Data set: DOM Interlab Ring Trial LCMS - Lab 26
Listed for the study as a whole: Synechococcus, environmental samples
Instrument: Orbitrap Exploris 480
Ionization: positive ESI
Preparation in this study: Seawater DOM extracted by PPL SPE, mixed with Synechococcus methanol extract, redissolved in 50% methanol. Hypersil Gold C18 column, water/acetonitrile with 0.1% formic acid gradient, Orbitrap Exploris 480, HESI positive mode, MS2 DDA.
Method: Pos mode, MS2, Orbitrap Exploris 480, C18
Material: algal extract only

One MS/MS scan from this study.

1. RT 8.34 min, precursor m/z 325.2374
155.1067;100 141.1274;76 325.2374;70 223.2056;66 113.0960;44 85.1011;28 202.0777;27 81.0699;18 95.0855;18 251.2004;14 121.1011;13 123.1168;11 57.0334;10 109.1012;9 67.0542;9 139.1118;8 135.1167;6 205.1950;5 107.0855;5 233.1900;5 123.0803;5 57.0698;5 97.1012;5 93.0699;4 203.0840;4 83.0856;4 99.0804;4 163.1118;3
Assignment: Composition C19H33O4+; not identified further. Confidence 0.99.
Peaks:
- 57.0334 = C3H5O+
- 57.0698 = C4H9+
- 67.0542 = C5H7+
- 81.0699 = C6H9+
- 83.0856 = C6H11+
- 85.1011 = C6H13+
- 93.0699 = C7H9+
- 95.0855 = C7H11+
- 97.1012 = C7H13+
- 107.0855 = C8H11+
- 109.1012 = C8H13+
- 113.0960 = C7H13O+
- 121.1011 = C9H13+
- 123.0803 = C8H11O+
- 123.1168 = C9H15+
- 135.1167 = C10H15+ loss of C9H18O4
- 139.1118 = C9H15O+ loss of C10H18O3
- 141.1274 = C9H17O+ loss of C10H16O3
- 155.1067 = C9H15O2+ loss of C10H18O2
- 205.1950 = C15H25+ loss of C4H8O4
- 223.2056 = C15H27O+ loss of C4H6O3
- 233.1900 = C16H25O+ loss of C3H8O3
- 251.2004 = C16H27O2+ loss of C3H6O2
- 325.2374 = C19H33O4+ (precursor)
